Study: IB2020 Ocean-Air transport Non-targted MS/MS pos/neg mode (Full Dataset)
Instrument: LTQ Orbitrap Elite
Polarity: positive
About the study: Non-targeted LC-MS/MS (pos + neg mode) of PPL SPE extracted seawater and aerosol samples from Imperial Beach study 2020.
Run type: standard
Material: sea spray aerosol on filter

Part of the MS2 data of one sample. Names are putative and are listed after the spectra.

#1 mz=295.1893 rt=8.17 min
++++ (>60%) | 109.101 [C8H13+]; 137.096 [C9H13O+]; 295.187 [C17H27O4+ precursor]
+++ (25-60%) | 95.085 [C7H11+]; 99.044 [C5H7O2+]; 107.085 [C8H11+]; 121.101 [C9H13+]; 123.080; 123.116 [C9H15+]; 135.116 [C10H15+]; 149.132 [C11H17+]; 159.116 [C12H15+]; 219.174 [C15H23O+ (C2H4O3 lost)]; 237.109; 277.216
++ (5-25%) | 97.064 [C6H9O+]; 119.085 [C9H11+]; 125.096 [C8H13O+]; 161.132 [C12H17+]; 179.105 [C11H15O2+]; 201.163 [C15H21+ (C2H6O4 lost)]; 259.205
#2 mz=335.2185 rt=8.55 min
++++ (>60%) | 335.219 [C18H32NaO4+ precursor]
+++ (25-60%) | 247.203 [C15H28NaO+ (C3H4O3 lost)]; 317.208 [C18H30NaO3+ (H2O lost)]
++ (5-25%) | 248.206; 273.218 [C17H30NaO+ (CH2O3 lost)]; 318.211
+ (<5%) | 111.005 [C3H4NaO3+]; 274.222; 289.213 [C17H30NaO2+ (CH2O2 lost)]
#3 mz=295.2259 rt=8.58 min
++++ (>60%) | 149.132 [C11H17+]
+++ (25-60%) | 109.101 [C8H13+]; 277.215 [C18H29O2+ (H2O lost)]; 295.226 [C18H31O3+ precursor]
++ (5-25%) | 83.085 [C6H11+]; 95.085 [C7H11+]; 97.064 [C6H9O+]; 107.085 [C8H11+]; 111.080 [C7H11O+]; 121.101 [C9H13+]; 123.080; 123.116 [C9H15+]; 125.096 [C8H13O+]; 135.116 [C10H15+]; 137.095 [C9H13O+]; 151.148 [C11H19+]; 163.148 [C12H19+]; 181.158 [C12H21O+]; 201.163 [C15H21+ (C3H10O3 lost)]; 219.174 [C15H23O+ (C3H8O2 lost)]; 237.110; 259.205 [C18H27O+ (2 H2O lost)]
#4 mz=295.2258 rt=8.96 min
++++ (>60%) | 295.226 [C18H31O3+ precursor]
+++ (25-60%) | 191.179 [C14H23+]
++ (5-25%) | 95.085 [C7H11+]; 109.101 [C8H13+]; 121.101 [C9H13+]; 123.116 [C9H15+]; 135.116 [C10H15+]; 149.132 [C11H17+]; 151.148 [C11H19+]; 161.132 [C12H17+]; 201.163 [C15H21+ (C3H10O3 lost)]; 219.174 [C15H23O+ (C3H8O2 lost)]; 277.216 [C18H29O2+ (H2O lost)]
+ (<5%) | 85.064 [C5H9O+]; 109.064 [C7H9O+]; 127.111 [C8H15O+]; 137.096 [C9H13O+]; 151.111 [C10H15O+]; 163.148 [C12H19+]; 179.143 [C12H19O+]; 209.189 [C14H25O+ (C4H6O2 lost)]; 237.184 [C15H25O2+ (C3H6O lost)]
#5 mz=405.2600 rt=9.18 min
++++ (>60%) | 405.260 [C22H38NaO5+ precursor]
+++ (25-60%) | 317.244 [C19H34NaO2+ (C3H4O3 lost)]; 347.254 [C20H36NaO3+ (C2H2O2 lost)]; 387.249 [C22H36NaO4+ (H2O lost)]
++ (5-25%) | 343.260 [C21H36NaO2+ (CH2O3 lost)]; 361.270 [C21H38NaO3+ (CO2 lost)]
+ (<5%) | 109.101 [C8H13+]; 121.101 [C9H13+]; 123.080; 123.117 [C9H15+]; 137.096 [C9H13O+]; 277.177 [C15H26NaO3+]; 317.211 [C20H29O3+ (C2H9NaO2 lost)]; 331.296; 345.202 [C19H30NaO4+ (C3H8O lost)]; 345.240 [C20H34NaO3+ (C2H4O2 lost)]; 347.220; 359.255 [C21H36NaO3+ (CH2O2 lost)]; 359.294; 387.288
#6 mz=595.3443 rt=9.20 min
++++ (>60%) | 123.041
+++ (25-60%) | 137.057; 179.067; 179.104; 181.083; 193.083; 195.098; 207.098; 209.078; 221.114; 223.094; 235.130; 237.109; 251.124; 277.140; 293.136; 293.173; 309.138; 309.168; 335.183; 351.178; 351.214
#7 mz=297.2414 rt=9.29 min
++++ (>60%) | 279.231 [C18H31O2+ (H2O lost)]
+++ (25-60%) | 109.101 [C8H13+]; 149.132 [C11H17+]
++ (5-25%) | 95.085 [C7H11+]; 111.080 [C7H11O+]; 111.116 [C8H15+]; 121.101 [C9H13+]; 123.116 [C9H15+]; 135.116 [C10H15+]; 137.096 [C9H13O+]; 137.132 [C10H17+]; 139.111 [C9H15O+]; 151.148 [C11H19+]; 155.106 [C9H15O2+]; 193.158 [C13H21O+]; 203.179 [C15H23+ (C3H10O3 lost)]; 221.189 [C15H25O+ (C3H8O2 lost)]; 233.226 [C17H29+ (CH2O2 + H2O lost)]; 243.210 [C18H27+ (3 H2O lost)]; 261.221 [C18H29O+ (2 H2O lost)]
+ (<5%) | 151.111 [C10H15O+]; 163.148 [C12H19+]
#8 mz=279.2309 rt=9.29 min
++++ (>60%) | 279.231 [C18H31O2+ precursor]
+++ (25-60%) | 137.096 [C9H13O+]
++ (5-25%) | 109.101 [C8H13+]; 111.080 [C7H11O+]; 121.101 [C9H13+]; 123.116 [C9H15+]; 139.111 [C9H15O+]; 149.132 [C11H17+]; 151.111 [C10H15O+]; 177.127 [C12H17O+]; 193.158 [C13H21O+ (C5H10O lost)]; 203.179 [C15H23+ (C3H8O2 lost)]; 219.174 [C15H23O+ (C3H8O lost)]; 221.189 [C15H25O+ (C3H6O lost)]; 243.210 [C18H27+ (2 H2O lost)]; 261.221 [C18H29O+ (H2O lost)]
+ (<5%) | 95.085 [C7H11+]; 135.116 [C10H15+]; 151.148 [C11H19+]; 165.127 [C11H17O+]; 191.142 [C13H19O+ (C5H12O lost)]; 223.075
#9 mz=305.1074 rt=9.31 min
++++ (>60%) | 169.079 [C8H13N2S+]
+++ (25-60%) | 153.102; 305.108 [C12H22N2O3PS+ precursor]
++ (5-25%) | 114.961 [H4O3PS+]; 154.106; 170.083
#10 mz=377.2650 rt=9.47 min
++++ (>60%) | 377.265 [C21H38NaO4+ precursor]
+++ (25-60%) | 289.250 [C18H34NaO+ (C3H4O3 lost)]; 359.255 [C21H36NaO3+ (H2O lost)]
++ (5-25%) | 290.253; 315.265 [C20H36NaO+ (CH2O3 lost)]; 360.258
+ (<5%) | 111.005 [C3H4NaO3+]; 316.269; 331.260 [C20H36NaO2+ (CH2O2 lost)]
#11 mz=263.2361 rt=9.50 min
++++ (>60%) | 263.236 [C18H31O+ precursor]
+++ (25-60%) | 123.116 [C9H15+]; 245.226 [C18H29+ (H2O lost)]
++ (5-25%) | 95.085 [C7H11+]; 109.101 [C8H13+]; 121.101 [C9H13+]; 123.080; 135.116 [C10H15+]; 137.096 [C9H13O+]; 137.132 [C10H17+]; 149.132 [C11H17+]; 151.148 [C11H19+]; 161.132 [C12H17+]; 175.148 [C13H19+ (C5H12O lost)]; 189.163 [C14H21+ (C4H10O lost)]; 205.194 [C15H25+ (C3H6O lost)]
+ (<5%) | 127.111 [C8H15O+]; 147.117 [C11H15+]; 179.143 [C12H19O+ (C6H12 lost)]; 191.179 [C14H23+ (C4H8O lost)]; 193.158 [C13H21O+ (C5H10 lost)]; 203.179 [C15H23+ (C3H8O lost)]
#12 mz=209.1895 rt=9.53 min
++++ (>60%) | 209.189 [C14H25O+ precursor]
++ (5-25%) | 153.127 [C10H17O+ (C4H8 lost)]; 167.143 [C11H19O+ (C3H6 lost)]
+ (<5%) | 83.049 [C5H7O+]; 95.085 [C7H11+]; 107.085 [C8H11+]; 109.101 [C8H13+]; 111.080 [C7H11O+ (C7H14 lost)]; 113.059; 121.101 [C9H13+ (C5H12O lost)]; 125.096 [C8H13O+ (C6H12 lost)]; 135.080; 135.116 [C10H15+ (C4H10O lost)]; 139.111 [C9H15O+ (C5H10 lost)]; 149.096; 149.132 [C11H17+ (C3H8O lost)]; 151.075; 151.111 [C10H15O+ (C4H10 lost)]; 163.111; 167.107; 191.106; 191.143
#13 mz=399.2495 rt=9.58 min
++++ (>60%) | 199.072 [C6H16O5P+]
+++ (25-60%) | 101.096 [C6H13O+]
++ (5-25%) | 57.070 [C4H9+]; 83.085 [C6H11+]; 98.984 [H4O4P+]; 124.999 [C2H6O4P+]; 143.010 [C2H8O5P+]; 299.161 [C12H28O6P+]; 399.249 [C18H40O7P+ precursor]
+ (<5%) | 55.055
#14 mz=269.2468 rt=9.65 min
++++ (>60%) | 109.101 [C8H13+]; 123.117 [C9H15+]; 137.132 [C10H17+]
+++ (25-60%) | 69.070 [C5H9+]; 95.085 [C7H11+]; 111.116 [C8H15+]; 127.111 [C8H15O+]; 149.132; 163.148; 191.179 [C14H23+ (C3H10O2 lost)]; 233.226 [C17H29+ (2 H2O lost)]
++ (5-25%) | 83.085 [C6H11+]; 85.064 [C5H9O+]; 97.101 [C7H13+]; 107.085 [C8H11+]; 121.101 [C9H13+]; 135.117 [C10H15+]; 151.148 [C11H19+]; 165.164 [C12H21+]; 177.164; 193.195 [C14H25+ (C3H8O2 lost)]; 269.247 [C17H33O2+ precursor]
#15 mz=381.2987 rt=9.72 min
++++ (>60%) | 363.289 [C23H39O3+ (H2O lost)]
+++ (25-60%) | 109.101 [C8H13+]; 123.117 [C9H15+]; 135.117 [C10H15+]; 151.148 [C11H19+]; 321.278 [C21H37O2+ (C2H4O2 lost)]
++ (5-25%) | 95.085 [C7H11+]; 107.085 [C8H11+]; 121.101 [C9H13+]; 137.132 [C10H17+]; 149.132 [C11H17+]; 163.148 [C12H19+]; 165.127 [C11H17O+]; 175.148 [C13H19+]; 177.127 [C12H17O+]; 177.163 [C13H21+]; 191.179 [C14H23+]; 193.158 [C13H21O+]; 259.242 [C19H31+]; 317.283 [C22H37O+ (CH2O2 + H2O lost)]; 335.294 [C22H39O2+ (CH2O2 lost)]; 345.278 [C23H37O2+ (2 H2O lost)]
#16 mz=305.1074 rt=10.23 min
++++ (>60%) | 169.079 [C8H13N2S+]; 305.107 [C12H22N2O3PS+ precursor]
+++ (25-60%) | 153.102
++ (5-25%) | 114.961 [H4O3PS+]; 123.080
+ (<5%) | 123.116 [C9H15+]; 249.045 [C8H14N2O3PS+ (C4H8 lost)]; 277.076 [C10H18N2O3PS+ (C2H4 lost)]
#17 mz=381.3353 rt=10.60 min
++++ (>60%) | 109.101 [C8H13+]; 363.325 [C24H43O2+ (H2O lost)]
+++ (25-60%) | 123.117 [C9H15+]; 137.132 [C10H17+]; 151.148 [C11H19+]; 191.179 [C14H23+]
++ (5-25%) | 83.085 [C6H11+]; 95.085 [C7H11+]; 97.101 [C7H13+]; 111.080 [C7H11O+]; 111.116 [C8H15+]; 121.101 [C9H13+]; 135.117 [C10H15+]; 137.096 [C9H13O+]; 139.112 [C9H15O+]; 149.132 [C11H17+]; 163.148 [C12H19+]; 165.163 [C12H21+]; 177.163 [C13H21+]; 205.194 [C15H25+]; 345.314 [C24H41O+ (2 H2O lost)]; 381.330
#18 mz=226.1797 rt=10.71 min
++++ (>60%) | 226.180 [C13H24NO2+ precursor]
+++ (25-60%) | 163.148 [C12H19+ (CH5NO2 lost)]; 173.132 [C13H17+ (2 H2O + NH3 lost)]; 209.153 [C13H21O2+ (NH3 lost)]
++ (5-25%) | 81.070 [C6H9+]; 83.085 [C6H11+]; 93.070 [C7H9+]; 95.085 [C7H11+]; 107.085 [C8H11+]; 121.101 [C9H13+]; 131.085 [C10H11+ (C3H13NO2 lost)]; 147.117 [C11H15+ (C2H9NO2 lost)]; 149.132 [C11H17+ (C2H7NO2 lost)]; 180.174 [C12H22N+ (CH2O2 lost)]; 181.158 [C12H21O+ (CH3NO lost)]; 191.143 [C13H19O+ (H2O + NH3 lost)]; 198.185; 208.169 [C13H22NO+ (H2O lost)]
+ (<5%) | 67.054; 109.101 [C8H13+]; 111.080 [C7H11O+]; 135.117 [C10H15+ (C3H9NO2 lost)]
#19 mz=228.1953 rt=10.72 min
++++ (>60%) | 95.085 [C7H11+]; 175.148 [C13H19+ (2 H2O + NH3 lost)]
+++ (25-60%) | 97.101 [C7H13+]; 109.101 [C8H13+]; 193.158 [C13H21O+ (H2O + NH3 lost)]; 210.185 [C13H24NO+ (H2O lost)]; 228.196 [C13H26NO2+ precursor]
++ (5-25%) | 67.054 [C5H7+]; 69.070 [C5H9+]; 81.070 [C6H9+]; 83.085 [C6H11+]; 111.080 [C7H11O+]; 119.085 [C9H11+]; 123.117 [C9H15+]; 129.091 [C7H13O2+ (C6H13N lost)]; 133.101 [C10H13+ (C3H13NO2 lost)]; 135.116 [C10H15+ (C3H11NO2 lost)]; 137.096; 147.117 [C11H15+ (C2H11NO2 lost)]; 149.132 [C11H17+ (C2H9NO2 lost)]; 151.148 [C11H19+ (C2H7NO2 lost)]; 211.169 [C13H23O2+ (NH3 lost)]
#20 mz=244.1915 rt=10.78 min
++++ (>60%) | 163.148 [C12H19+ (CH7NO3 lost)]; 181.158 [C12H21O+ (CH5NO2 lost)]
+++ (25-60%) | 97.101 [C7H13+]
++ (5-25%) | 81.069 [C6H9+]; 83.085 [C6H11+]; 95.085 [C7H11+]; 97.064 [C6H9O+]; 107.085 [C8H11+]; 111.080 [C7H11O+]; 111.116 [C8H15+]; 121.101 [C9H13+]; 125.096 [C8H13O+]; 198.185 [C12H24NO+ (CH2O2 lost)]; 209.153 [C13H21O2+ (H2O + NH3 lost)]
+ (<5%) | 69.070 [C5H9+]; 93.069 [C7H9+]; 135.116 [C10H15+]; 227.163 [C13H23O3+ (NH3 lost)]; 244.190 [C13H26NO3+ precursor]

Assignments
1 (295.1893): Composition C17H27O4+; not identified further.
2 (335.2185): Likely formula C18H32O4 ([M+Na]+, ion C18H32NaO4+).
3 (295.2259): Composition C18H31O3+; not identified further.
4 (295.2258): Composition C18H31O3+; not identified further.
5 (405.2600): Likely formula C22H38O5 ([M+Na]+, ion C22H38NaO5+). Confidence 0.91.
6 (595.3443): Not annotated.
7 (297.2414): Likely formula C18H32O3 ([M+H]+, ion C18H33O3+).
8 (279.2309): Composition C18H31O2+; not identified further. Co-elutes with 7, which gives this ion as a fragment: possibly formed in the source.
9 (305.1074): C12H21N2O3PS, seen as [M+H]+; assigned to diazinon, CCOP(=S)(OCC)Oc1cc(C)nc(C(C)C)n1.
Chance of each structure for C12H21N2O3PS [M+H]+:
diazinon, CCOP(=S)(OCC)Oc1cc(C)nc(C(C)C)n1, p=0.93
not listed, p=0.07
10 (377.2650): Likely formula C21H38O4 ([M+Na]+, ion C21H38NaO4+). Confidence 0.97.
Chance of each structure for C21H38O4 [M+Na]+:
Rioprostil, CCCCC(C)(O)CC=CC1C(O)CC(=O)C1CCCCCCCO, p=0.12
CCCCC(CC)CC(C)=CC1(CC)CC(CC)C(CC(=O)O)OO1, p=0.06
not listed, p=0.82
11 (263.2361): Composition C18H31O+; not identified further. Confidence 1.00.
12 (209.1895): Composition C14H25O+; not identified further.
Chance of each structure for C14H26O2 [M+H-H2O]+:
2,4,7,9-Tetramethyl-5-decyne-4,7-diol, CC(C)CC(C)(O)C#CC(C)(O)CC(C)C, p=0.20
not listed, p=0.80
13 (399.2495): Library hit: Tri(butoxyethyl)phosphate; C18H39O7P; [M+H]+; CCCCOCCOP(=O)(OCCOCCCC)OCCOCCCC.
14 (269.2468): Likely formula C17H32O2 ([M+H]+, ion C17H33O2+). Confidence 0.86.
Chance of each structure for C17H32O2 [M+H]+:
CC(O)CC1C(C)(O)CCC2C(C)(C)CCCC21C, p=0.16
not listed, p=0.84
15 (381.2987): Composition C23H41O4+; not identified further.
16 (305.1074): C12H21N2O3PS, seen as [M+H]+; assigned to diazinon, CCOP(=S)(OCC)Oc1cc(C)nc(C(C)C)n1. Class: Carboxylic acids and derivatives. Confidence 0.93.
Chance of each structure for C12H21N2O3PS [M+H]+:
diazinon, CCOP(=S)(OCC)Oc1cc(C)nc(C(C)C)n1, p=0.93
not listed, p=0.07
17 (381.3353): Level 3: related to FA 22:1, with +C2H2O (+42.0106 Da). Likely C24H44O3, observed as [M+H]+. The link is tentative.
18 (226.1797): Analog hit: Brassylic acid | O=C(O)CCCCCCCCCCCC(=O)O | [M+H-H2O]+ | delta -0.9840 | +HN -O. That gives C13H24NO2+. Treat the relationship as a lead only.
19 (228.1953): Composition C13H26NO2+; not identified further.
20 (244.1915): Composition C13H26NO3+; not identified further.
